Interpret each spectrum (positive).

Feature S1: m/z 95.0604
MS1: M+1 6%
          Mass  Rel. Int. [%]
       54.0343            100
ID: The ion is C5H7N2+. Confidence 1.00. Eluted at 728 s. Energy setting: 53.
Fragment ions: m/z 54.0343 C3H4N+

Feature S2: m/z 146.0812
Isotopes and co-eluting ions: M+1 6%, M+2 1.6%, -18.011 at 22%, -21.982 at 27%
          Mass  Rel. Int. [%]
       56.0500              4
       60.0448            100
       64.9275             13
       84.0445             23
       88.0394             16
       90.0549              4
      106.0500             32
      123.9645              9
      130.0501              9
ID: Ion C6H12NO3+, likely [M+H]+ of C6H11NO3; structure open. Confidence 0.80. Eluted at 728 s. Energy setting: 53.
Fragment ions: m/z 60.0448 C2H6NO+; m/z 84.0445 C4H6NO+; m/z 88.0394 C3H6NO2+; m/z 106.0500 C3H8NO3+; m/z 130.0501 C5H8NO3+
Candidates for C6H11NO3 [M+H]+, with the chance of each: C=C(C)NC(CO)C(=O)O (in silico), p=20%; 3-hydroxy-2-(prop-1-enylamino)propanoic acid, CC=CNC(CO)C(=O)O, p=6%; other, p=74%

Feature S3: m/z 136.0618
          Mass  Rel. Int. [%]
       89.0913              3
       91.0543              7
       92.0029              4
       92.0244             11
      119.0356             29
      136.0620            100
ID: The ion is C5H6N5+. Class: Imidazopyrimidines. Confidence 1.00. Eluted at 732 s. Energy setting: 53.
Fragment ions: m/z 92.0244 C4H2N3+; m/z 119.0356 C5H3N4+; m/z 136.0620 precursor

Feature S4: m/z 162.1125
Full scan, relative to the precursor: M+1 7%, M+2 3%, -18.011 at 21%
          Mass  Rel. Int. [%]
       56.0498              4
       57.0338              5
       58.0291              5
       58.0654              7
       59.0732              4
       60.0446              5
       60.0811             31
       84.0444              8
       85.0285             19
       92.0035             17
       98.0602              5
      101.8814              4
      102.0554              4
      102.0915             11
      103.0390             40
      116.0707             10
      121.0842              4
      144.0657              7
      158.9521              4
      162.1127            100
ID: The ion is C7H16NO3+. Confidence 1.00. Eluted at 735 s. Energy setting: 53.
Fragment ions: m/z 56.0498 C3H6N+; m/z 57.0338 C3H5O+; m/z 58.0291 C2H4NO+; m/z 58.0654 C3H8N+; m/z 60.0446 C2H6NO+; m/z 60.0811 C3H10N+; m/z 84.0444 C4H6NO+; m/z 85.0285 C4H5O2+; m/z 98.0602 C5H8NO+; m/z 102.0554 C4H8NO2+; m/z 102.0915 C5H12NO+; m/z 103.0390 C4H7O3+; m/z 116.0707 C5H10NO2+; m/z 162.1127 precursor

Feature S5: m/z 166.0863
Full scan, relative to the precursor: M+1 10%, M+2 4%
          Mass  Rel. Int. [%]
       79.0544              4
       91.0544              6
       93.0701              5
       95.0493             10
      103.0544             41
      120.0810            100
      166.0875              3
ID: C9H11NO2, seen as [M+H]+. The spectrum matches Phenylalanine, NC(Cc1ccccc1)C(=O)O (MSI level 2). Eluted at 741 s. Energy setting: 53.
Fragment ions: m/z 79.0544 C6H7+ (*c1ccccc1); m/z 91.0544 C7H7+ benzyl/tropylium; m/z 93.0701 C7H9+ (*Cc1ccccc1); m/z 95.0493 C6H7O+; m/z 103.0544 C8H7+; m/z 120.0810 C8H10N+ phenylalanine immonium; m/z 166.0875 precursor

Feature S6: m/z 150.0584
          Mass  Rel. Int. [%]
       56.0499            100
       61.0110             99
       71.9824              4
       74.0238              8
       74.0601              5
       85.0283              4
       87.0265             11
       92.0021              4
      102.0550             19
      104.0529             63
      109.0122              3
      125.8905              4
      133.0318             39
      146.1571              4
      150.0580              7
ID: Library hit: Methionine; C5H11NO2S; [M+H]+; CSCCC(N)C(=O)O. Isomers are not excluded. Eluted at 744 s. Energy setting: 53.
Fragment ions: m/z 56.0499 C3H6N+; m/z 61.0110 C2H5S+; m/z 74.0238 C2H4NO2+; m/z 74.0601 C3H8NO+; m/z 85.0283 C4H5O2+; m/z 87.0265 C4H7S+; m/z 102.0550 C4H8NO2+; m/z 104.0529 C4H10NS+; m/z 133.0318 C5H9O2S+; m/z 150.0580 precursor

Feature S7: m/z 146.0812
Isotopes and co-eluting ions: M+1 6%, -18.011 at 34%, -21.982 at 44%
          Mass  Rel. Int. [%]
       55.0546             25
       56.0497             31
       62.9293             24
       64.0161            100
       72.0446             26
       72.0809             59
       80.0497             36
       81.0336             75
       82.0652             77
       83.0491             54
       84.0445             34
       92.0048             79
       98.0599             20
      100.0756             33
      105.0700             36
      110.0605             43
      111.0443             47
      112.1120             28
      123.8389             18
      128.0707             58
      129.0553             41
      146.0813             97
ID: The ion is C6H12NO3+. Confidence 0.99. Eluted at 744 s. Energy setting: 53.
Fragment ions: m/z 55.0546 C4H7+; m/z 56.0497 C3H6N+; m/z 72.0446 C3H6NO+; m/z 72.0809 C4H10N+; m/z 80.0497 C5H6N+; m/z 81.0336 C5H5O+; m/z 82.0652 C5H8N+; m/z 83.0491 C5H7O+; m/z 84.0445 C4H6NO+; m/z 98.0599 C5H8NO+; m/z 100.0756 C5H10NO+; m/z 110.0605 C6H8NO+; m/z 111.0443 C6H7O2+; m/z 128.0707 C6H10NO2+; m/z 129.0553 C6H9O3+; m/z 146.0813 precursor
Candidates for C6H11NO3 [M+H]+, with the chance of each: 4-amino-5-oxohexanoic acid, CC(=O)C(N)CCC(=O)O, p=15%; 2-amino-5-hydroxyhex-5-enoic acid, C=C(O)CCC(N)C(=O)O, p=4%; other, p=81%

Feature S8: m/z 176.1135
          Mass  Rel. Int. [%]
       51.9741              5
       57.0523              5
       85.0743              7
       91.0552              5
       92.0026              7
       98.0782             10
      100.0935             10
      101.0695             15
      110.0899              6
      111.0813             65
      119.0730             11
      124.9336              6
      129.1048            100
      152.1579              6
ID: Unknown. Eluted at 745 s. Energy setting: 53.

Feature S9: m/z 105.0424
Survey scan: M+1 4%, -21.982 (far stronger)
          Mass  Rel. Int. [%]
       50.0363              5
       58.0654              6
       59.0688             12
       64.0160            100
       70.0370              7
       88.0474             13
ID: The ion is C4H6N2Na+. This ion alone may not settle the call. Confidence 0.92. Eluted at 747 s. Energy setting: 53.
Fragment ions: m/z 64.0160 C2H3NNa+

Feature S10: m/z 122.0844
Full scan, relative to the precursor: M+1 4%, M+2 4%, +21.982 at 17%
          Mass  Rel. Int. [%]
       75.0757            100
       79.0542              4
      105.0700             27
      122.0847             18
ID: Unknown. Eluted at 747 s. Energy setting: 53.

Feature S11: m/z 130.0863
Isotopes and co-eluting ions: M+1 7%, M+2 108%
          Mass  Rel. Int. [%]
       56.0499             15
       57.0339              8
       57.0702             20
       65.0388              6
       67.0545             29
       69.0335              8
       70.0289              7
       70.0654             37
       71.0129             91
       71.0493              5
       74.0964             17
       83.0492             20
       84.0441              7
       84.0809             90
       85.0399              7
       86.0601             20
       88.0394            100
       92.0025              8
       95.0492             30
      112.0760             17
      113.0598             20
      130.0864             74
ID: Ion C6H12NO2+, likely [M+H]+ of C6H11NO2; structure open. Confidence 0.84. Eluted at 747 s. Energy setting: 53.
Fragment ions: m/z 56.0499 C3H6N+; m/z 57.0339 C3H5O+; m/z 57.0702 C4H9+; m/z 65.0388 C5H5+; m/z 67.0545 C5H7+; m/z 69.0335 C4H5O+; m/z 70.0289 C3H4NO+; m/z 70.0654 C4H8N+; m/z 71.0129 C3H3O2+; m/z 71.0493 C4H7O+; m/z 74.0964 C4H12N+; m/z 83.0492 C5H7O+; m/z 84.0441 C4H6NO+; m/z 84.0809 C5H10N+; m/z 86.0601 C4H8NO+; m/z 88.0394 C3H6NO2+; m/z 95.0492 C6H7O+; m/z 112.0760 C6H10NO+; m/z 113.0598 C6H9O2+; m/z 130.0864 precursor

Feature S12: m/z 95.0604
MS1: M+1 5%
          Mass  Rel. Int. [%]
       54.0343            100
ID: The ion is C5H7N2+. Confidence 1.00. Eluted at 750 s. Energy setting: 53.
Fragment ions: m/z 54.0343 C3H4N+

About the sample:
Organism: Mus musculus
Instrument: Thermo Q Exactive Orbitrap
Preparation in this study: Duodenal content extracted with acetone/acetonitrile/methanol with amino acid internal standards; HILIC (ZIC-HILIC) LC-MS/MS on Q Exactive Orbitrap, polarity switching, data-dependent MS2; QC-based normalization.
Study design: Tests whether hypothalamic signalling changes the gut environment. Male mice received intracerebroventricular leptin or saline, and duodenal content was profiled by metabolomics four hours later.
Treatment: vehicle (saline)
Material: duodenum intestinal content
Time: 4 h after injection
This injection: treatment group: Vehicle
Title: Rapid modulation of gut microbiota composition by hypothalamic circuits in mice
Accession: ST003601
